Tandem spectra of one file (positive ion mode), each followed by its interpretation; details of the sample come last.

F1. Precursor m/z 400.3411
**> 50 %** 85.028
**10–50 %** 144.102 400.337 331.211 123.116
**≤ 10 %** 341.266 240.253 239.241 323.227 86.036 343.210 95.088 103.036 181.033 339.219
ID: [M+H]+ of CAR 16:0, C23H45NO4 (rule-based lipid annotation). Branching and the place of the chain on the backbone are not determined. It comes off at 453 s.
Peak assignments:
  85.028: C4H5O2+
  123.116: C9H15+
  144.102: C7H14NO2+
  400.337: C23H46NO4+ (precursor)

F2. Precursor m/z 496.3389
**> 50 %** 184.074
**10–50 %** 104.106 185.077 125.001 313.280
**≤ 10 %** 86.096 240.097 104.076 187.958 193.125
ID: Fragments are those of a lysophosphatidylcholine. Mass fits LPC 16:0, C24H50NO7P, as [M+H]+. Branching and the place of the chain on the backbone are not determined. It comes off at 456 s.
Peak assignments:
  86.096: C5H12N+
  104.106: C5H14NO+

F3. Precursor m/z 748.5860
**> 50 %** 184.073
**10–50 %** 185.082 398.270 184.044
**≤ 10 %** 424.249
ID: [M+H]+ of PC 33:0, C41H82NO8P (rule-based lipid annotation). Only the total of carbons and double bonds is known. It comes off at 458 s.

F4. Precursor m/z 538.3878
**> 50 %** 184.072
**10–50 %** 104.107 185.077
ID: LPC 19:0, C27H56NO7P, [M+H]+; lysophosphatidylcholine by its class-specific fragments. Branching and the place of the chain on the backbone are not determined. It comes off at 465 s.
Peak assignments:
  104.107: C5H14NO+

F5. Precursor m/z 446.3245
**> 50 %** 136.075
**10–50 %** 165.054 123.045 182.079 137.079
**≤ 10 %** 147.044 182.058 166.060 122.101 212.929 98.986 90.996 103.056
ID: C27H43NO4, seen as [M+H]+: FA 18:1 amide of tyrosine. The chain is known only by its carbons and double bonds. Belongs to N-acyl amide. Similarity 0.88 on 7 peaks. It comes off at 475 s.
Peak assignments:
  136.075: C8H10NO+
  147.044: C9H7O2+
  165.054: C9H9O3+

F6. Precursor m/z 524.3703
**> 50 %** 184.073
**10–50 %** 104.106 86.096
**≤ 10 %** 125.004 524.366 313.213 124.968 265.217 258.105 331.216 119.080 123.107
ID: Fragments are those of a lysophosphatidylcholine. Mass fits LPC 18:0, C26H54NO7P, as [M+H]+. It comes off at 475 s.
Peak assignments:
  86.096: C5H12N+
  104.106: C5H14NO+
  313.213: C14H34O5P+
  524.366: C26H55NO7P+ (precursor)

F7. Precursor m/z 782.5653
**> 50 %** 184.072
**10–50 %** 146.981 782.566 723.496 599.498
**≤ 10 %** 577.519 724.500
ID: Ion formula C42H82NNaO8P+; adduct and structure open. Likely class: Glycerophospholipids. (p = 0.97). It comes off at 487 s.
Peak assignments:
  146.981: C2H5NaO4P+
  599.498: C37H68NaO4+
  782.566: C42H82NNaO8P+ (precursor)

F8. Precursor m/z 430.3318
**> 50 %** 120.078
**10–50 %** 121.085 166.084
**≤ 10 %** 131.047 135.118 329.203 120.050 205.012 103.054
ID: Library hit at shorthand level: FA 18:1 amide of phenylalanine | C27H43NO3 | [M+H]+. Compound class: N-acyl amide. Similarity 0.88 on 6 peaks. It comes off at 522 s.
Peak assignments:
  103.054: C8H7+
  121.085: C5H13O3+

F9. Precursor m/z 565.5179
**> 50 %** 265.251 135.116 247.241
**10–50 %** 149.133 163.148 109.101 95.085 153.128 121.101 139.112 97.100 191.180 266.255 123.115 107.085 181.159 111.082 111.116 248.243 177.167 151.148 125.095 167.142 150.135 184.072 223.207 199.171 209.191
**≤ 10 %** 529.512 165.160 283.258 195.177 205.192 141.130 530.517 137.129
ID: Ion formula C36H69O4+; adduct and structure open. Likely class: Fatty Acyls. (p = 1.00). It comes off at 528 s.
Peak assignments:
  95.085: C7H11+
  97.100: C7H13+
  107.085: C8H11+
  109.101: C8H13+
  111.116: C8H15+
  121.101: C9H13+
  125.095: C8H13O+
  135.116: C10H15+
  139.112: C9H15O+
  149.133: C11H17+
  151.148: C11H19+
  163.148: C12H19+
  167.142: C11H19O+
  247.241: C18H31+
  265.251: C18H33O+

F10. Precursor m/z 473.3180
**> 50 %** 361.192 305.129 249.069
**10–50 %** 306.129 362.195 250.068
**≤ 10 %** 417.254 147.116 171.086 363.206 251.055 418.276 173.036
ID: Likely formula C29H45O3P ([M+H]+, ion C29H46O3P+). Likely class: Benzene and substituted derivatives. (p = 0.92). It comes off at 568 s.
Ranked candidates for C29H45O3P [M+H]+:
  CC(C)(C)c1ccc(OP(C)(=O)Oc2ccc(C(C)(C)C)cc2C(C)(C)C)c(C(C)(C)C)c1: 0.25
  bis(2,4-ditert-butylphenyl) methyl phosphite, COP(Oc1ccc(C(C)(C)C)cc1C(C)(C)C)Oc1ccc(C(C)(C)C)cc1C(C)(C)C: 0.14
  Cc1cc(C(C)(C)C)c(OP(O)Oc2ccc(C(C)(C)C)cc2C(C)(C)C)c(C(C)(C)C)c1: 0.11
  none of these: 0.50
Peak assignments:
  147.116: C11H15+
  173.036: C7H10O3P+
  305.129: C17H22O3P+
  361.192: C21H30O3P+
  363.206: C21H32O3P+
  417.254: C25H38O3P+ loss of C4H8

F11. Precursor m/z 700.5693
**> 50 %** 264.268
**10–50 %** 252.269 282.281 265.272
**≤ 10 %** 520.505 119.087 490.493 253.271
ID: HexCer 18:1;O2/16:0, C40H77NO8, [M+H]+; hexosylceramide by its class-specific fragments. It comes off at 635 s.
Peak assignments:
  264.268: C18H34N+
  520.505: C34H66NO2+

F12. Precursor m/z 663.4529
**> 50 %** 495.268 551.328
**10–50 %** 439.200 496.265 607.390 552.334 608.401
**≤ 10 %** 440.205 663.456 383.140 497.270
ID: Tris(2,4-di-tert-butylphenyl)phosphate, C42H63O4P, [M+H]+, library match (level 2). SMILES CC(C)(C)c1ccc(OP(=O)(Oc2ccc(C(C)(C)C)cc2C(C)(C)C)Oc2ccc(C(C)(C)C)cc2C(C)(C)C)c(C(C)(C)C)c1. (Organic phosphoric acids and derivatives). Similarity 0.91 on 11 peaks. It comes off at 706 s.
Peak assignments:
  383.140: C22H24O4P+
  439.200: C26H32O4P+
  551.328: C34H48O4P+
  607.390: C38H56O4P+ loss of C4H8
  663.456: C42H64O4P+ (precursor)

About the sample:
Source: Mus musculus
MS platform: maXis
Study design: Mouse liver extracts from antibiotic-treated mice that were gavaged with bile acids (glycocholic, taurocholic and amino acid-conjugated cholic acids). The study looks at bile acid conjugates in the liver.
This injection: treatment: antibiotics and bile acid gavage; material: liver
Title: Antibiotic Mice Liver data
Accession: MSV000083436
